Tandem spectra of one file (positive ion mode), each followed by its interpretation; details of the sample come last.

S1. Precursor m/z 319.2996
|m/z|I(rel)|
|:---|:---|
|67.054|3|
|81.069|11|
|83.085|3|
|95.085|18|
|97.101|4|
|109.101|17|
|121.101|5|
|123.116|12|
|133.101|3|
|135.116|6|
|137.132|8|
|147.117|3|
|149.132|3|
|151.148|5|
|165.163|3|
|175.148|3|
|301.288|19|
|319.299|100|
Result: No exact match. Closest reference: FA 18:2 ([M+H-H2O]+ 263.2369), shifted by +56.0626 (+C4H8). That gives C22H39O+. Probably C4H8 more (longer chain); the site is not known. Treat the relationship as a lead only. Observed at 11.4 min.
Peak formulas, by exact mass: 319.299 C22H39O+ (precursor); 301.288 C22H37+; 175.148 C13H19+; 165.163 C12H21+; 151.148 C11H19+; 149.132 C11H17+; 147.117 C11H15+; 137.132 C10H17+; 135.116 C10H15+; 133.101 C10H13+; 123.116 C9H15+; 121.101 C9H13+; 109.101 C8H13+; 97.101 C7H13+; 95.085 C7H11+; 83.085 C6H11+; 81.069 C6H9+

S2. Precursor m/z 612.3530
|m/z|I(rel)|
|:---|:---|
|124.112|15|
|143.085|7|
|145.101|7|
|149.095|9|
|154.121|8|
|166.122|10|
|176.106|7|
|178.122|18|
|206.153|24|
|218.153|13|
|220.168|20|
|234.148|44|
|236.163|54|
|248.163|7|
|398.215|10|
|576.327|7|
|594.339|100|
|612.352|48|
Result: Best ion formula, uncertain: C35H50NO8+. Observed at 6.1 min.
Peak formulas, by exact mass: 612.352 C35H50NO8+ (precursor); 594.339 C35H48NO7+; 398.215 C20H32NO7+; 248.163 C15H22NO2+; 236.163 C14H22NO2+; 234.148 C14H20NO2+; 220.168 C14H22NO+; 218.153 C14H20NO+; 206.153 C13H20NO+; 178.122 C11H16NO+; 176.106 C11H14NO+; 166.122 C10H16NO+; 154.121 C9H16NO+; 149.095 C10H13O+; 145.101 C11H13+; 143.085 C11H11+; 124.112 C8H14N+

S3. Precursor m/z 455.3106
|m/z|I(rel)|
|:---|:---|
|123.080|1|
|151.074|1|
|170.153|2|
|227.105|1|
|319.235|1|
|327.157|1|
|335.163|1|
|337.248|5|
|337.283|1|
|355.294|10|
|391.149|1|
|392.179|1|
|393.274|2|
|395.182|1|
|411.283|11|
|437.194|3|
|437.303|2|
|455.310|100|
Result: C24H43N2O6+ fits the precursor and fragments; [M+H]+ of C24H42N2O6. Structure not assigned. Observed at 5.1 min.
Peak formulas, by exact mass: 455.310 C24H43N2O6+ (precursor); 411.283 C22H39N2O5+; 393.274 C22H37N2O4+; 355.294 C20H39N2O3+; 337.283 C20H37N2O2+; 337.248 C19H33N2O3+; 227.105 C15H15O2+; 170.153 C10H20NO+; 151.074 C9H11O2+; 123.080 C8H11O+

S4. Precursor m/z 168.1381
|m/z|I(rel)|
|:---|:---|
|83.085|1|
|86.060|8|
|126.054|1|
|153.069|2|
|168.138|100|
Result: Ion formula C10H18NO+; adduct and structure open. Observed at 5.6 min.
Peak formulas, by exact mass: 168.138 C10H18NO+ (precursor); 86.060 C4H8NO+; 83.085 C6H11+

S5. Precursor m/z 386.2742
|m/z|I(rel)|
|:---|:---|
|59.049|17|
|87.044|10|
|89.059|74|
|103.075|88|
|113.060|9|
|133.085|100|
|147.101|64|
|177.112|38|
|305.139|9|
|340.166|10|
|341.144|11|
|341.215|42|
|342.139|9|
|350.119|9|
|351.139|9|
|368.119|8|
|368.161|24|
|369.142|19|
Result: Ion C17H40NO8+, likely [M+NH4]+ of C17H36O8; structure open. Class: Organooxygen compounds. Observed at 3.6 min.
Peak formulas, by exact mass: 341.215 C15H33O8+; 177.112 C8H17O4+; 147.101 C7H15O3+; 133.085 C6H13O3+; 113.060 C6H9O2+; 103.075 C5H11O2+; 89.059 C4H9O2+; 87.044 C4H7O2+; 59.049 C3H7O+

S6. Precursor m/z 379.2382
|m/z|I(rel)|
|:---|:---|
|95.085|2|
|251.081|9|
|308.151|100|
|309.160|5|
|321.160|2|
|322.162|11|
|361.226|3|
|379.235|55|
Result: Ion C24H31N2O2+, likely [M+H]+ of C24H30N2O2; structure open. Class: Anthracenes. Observed at 11.2 min.
Candidates for C24H30N2O2 [M+H]+, with the chance of each: 0.48 1,4-bis(pentylamino)anthracene-9,10-dione, CCCCCNc1ccc(NCCCCC)c2c1C(=O)c1ccccc1C2=O; 0.05 1,4-bis(3-methylbutylamino)anthracene-9,10-dione, CC(C)CCNc1ccc(NCCC(C)C)c2c1C(=O)c1ccccc1C2=O; 0.04 1,4-bis(2-methylbutylamino)anthracene-9,10-dione, CCC(C)CNc1ccc(NCC(C)CC)c2c1C(=O)c1ccccc1C2=O; 0.03 1,5-bis(pentylamino)anthracene-9,10-dione, CCCCCNc1cccc2c1C(=O)c1cccc(NCCCCC)c1C2=O; 0.40 other
Peak formulas, by exact mass: 379.235 C24H31N2O2+ (precursor); 308.151 C19H20N2O2+•; 251.081 C15H11N2O2+

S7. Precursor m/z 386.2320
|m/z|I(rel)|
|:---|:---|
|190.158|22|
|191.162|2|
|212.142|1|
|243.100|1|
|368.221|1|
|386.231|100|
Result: Best ion formula, uncertain: C23H32NO4+. Observed at 5.0 min.
Peak formulas, by exact mass: 386.231 C23H32NO4+ (precursor); 368.221 C23H30NO3+; 190.158 C13H20N+

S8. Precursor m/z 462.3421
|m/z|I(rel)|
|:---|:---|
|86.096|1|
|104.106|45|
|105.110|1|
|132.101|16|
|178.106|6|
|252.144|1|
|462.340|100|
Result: Ion formula C24H48NO7+; adduct and structure open. Observed at 8.5 min.
Peak formulas, by exact mass: 462.340 C24H48NO7+ (precursor); 178.106 C7H16NO4+; 132.101 C6H14NO2+; 104.106 C5H14NO+

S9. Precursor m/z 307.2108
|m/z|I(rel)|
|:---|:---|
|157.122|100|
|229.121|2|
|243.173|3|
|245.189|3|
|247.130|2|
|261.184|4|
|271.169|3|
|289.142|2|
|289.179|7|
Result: Ion C15H31O6+, likely [M+H]+ of C15H30O6; structure open. Observed at 7.3 min.
Candidates for C15H30O6 [M+H]+, with the chance of each: 0.34 2-[2-[2-(2-hydroxyethoxy)ethoxy]ethoxy]ethyl heptanoate, CCCCCCC(=O)OCCOCCOCCOCCO; 0.66 other
Peak formulas, by exact mass: 157.122 C9H17O2+

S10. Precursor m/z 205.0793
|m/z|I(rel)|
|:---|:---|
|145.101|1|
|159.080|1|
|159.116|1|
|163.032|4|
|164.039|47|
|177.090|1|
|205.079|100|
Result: Ion C11H13N2S+, likely [M+H]+ of C11H12N2S; structure open. Observed at 4.1 min.
Candidates for C11H12N2S [M+H]+, with the chance of each: 0.21 1-methyl-2-prop-2-enylsulfanylbenzimidazole, C=CCSc1nc2ccccc2n1C; 0.79 other
Peak formulas, by exact mass: 205.079 C11H13N2S+ (precursor); 164.039 C8H8N2S+•; 163.032 C8H7N2S+

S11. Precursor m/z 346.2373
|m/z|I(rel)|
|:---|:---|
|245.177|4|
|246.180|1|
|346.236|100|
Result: Ion formula C21H32NO3+; adduct and structure open. Observed at 4.1 min.
Peak formulas, by exact mass: 346.236 C21H32NO3+ (precursor); 245.177 C16H23NO+•

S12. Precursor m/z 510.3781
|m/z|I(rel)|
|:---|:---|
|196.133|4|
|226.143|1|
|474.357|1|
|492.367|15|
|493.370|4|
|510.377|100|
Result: Ion formula C29H52NO6+; adduct and structure open. Observed at 8.7 min.
Candidates for C29H51NO6 [M+H]+, with the chance of each: 0.11 CCCCCCCCCCCCCCCCCC1(C)OC(=O)C(CN2C(=O)CCC2C(=O)OC)C1O; 0.07 CCCCCCCC(O)CCCCCCC(C(=O)O)C(O)CCC1(O)CC(CC2=CCN=C2)CC1O; 0.82 other
Peak formulas, by exact mass: 510.377 C29H52NO6+ (precursor); 492.367 C29H50NO5+; 474.357 C29H48NO4+; 226.143 C12H20NO3+; 196.133 C11H18NO2+

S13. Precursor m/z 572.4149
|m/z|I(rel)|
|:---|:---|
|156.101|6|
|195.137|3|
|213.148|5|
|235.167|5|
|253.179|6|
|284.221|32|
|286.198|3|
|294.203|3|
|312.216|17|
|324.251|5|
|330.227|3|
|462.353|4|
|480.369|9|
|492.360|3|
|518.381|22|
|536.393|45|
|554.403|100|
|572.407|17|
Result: Ion C31H58NO8+, likely [M+H]+ of C31H57NO8; structure open. Observed at 6.6 min.
Peak formulas, by exact mass: 572.407 C31H58NO8+ (precursor); 554.403 C31H56NO7+; 536.393 C31H54NO6+; 518.381 C31H52NO5+; 312.216 C17H30NO4+; 284.221 C16H30NO3+; 253.179 C15H25O3+; 213.148 C12H21O3+; 156.101 C8H14NO2+

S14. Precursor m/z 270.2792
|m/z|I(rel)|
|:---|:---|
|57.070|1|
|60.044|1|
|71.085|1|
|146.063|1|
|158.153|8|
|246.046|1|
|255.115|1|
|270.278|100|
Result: Ion C17H36NO+, likely [M+H]+ of C17H35NO; structure open. Observed at 10.6 min.
Candidates for C17H35NO [M+H]+, with the chance of each: 0.28 N,N-bis(2-ethylhexyl)formamide, CCCCC(CC)CN(C=O)CC(CC)CCCC; 0.06 N,N-dioctylformamide, CCCCCCCCN(C=O)CCCCCCCC; 0.04 N-octylnonanamide, CCCCCCCCNC(=O)CCCCCCCC; 0.62 other
Peak formulas, by exact mass: 270.278 C17H36NO+ (precursor); 158.153 C9H20NO+; 71.085 C5H11+; 60.044 C2H6NO+; 57.070 C4H9+

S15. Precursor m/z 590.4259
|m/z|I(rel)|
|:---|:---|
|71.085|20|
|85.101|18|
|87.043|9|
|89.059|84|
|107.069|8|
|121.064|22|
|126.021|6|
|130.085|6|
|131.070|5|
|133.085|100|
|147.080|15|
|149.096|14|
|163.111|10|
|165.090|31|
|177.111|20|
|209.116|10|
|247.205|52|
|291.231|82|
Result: Ion formula C31H60NO9+; adduct and structure open. Class: Phenol ethers. Observed at 9.9 min.
Peak formulas, by exact mass: 291.231 C19H31O2+; 247.205 C17H27O+; 209.116 C12H17O3+; 165.090 C10H13O2+; 163.111 C11H15O+; 149.096 C10H13O+; 147.080 C10H11O+; 131.070 C6H11O3+; 121.064 C8H9O+; 107.069 C4H11O3+; 87.043 C4H7O2+; 85.101 C6H13+; 71.085 C5H11+

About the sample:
Source given for the study: environmental samples
MS platform: LTQ Orbitrap Elite
Sample: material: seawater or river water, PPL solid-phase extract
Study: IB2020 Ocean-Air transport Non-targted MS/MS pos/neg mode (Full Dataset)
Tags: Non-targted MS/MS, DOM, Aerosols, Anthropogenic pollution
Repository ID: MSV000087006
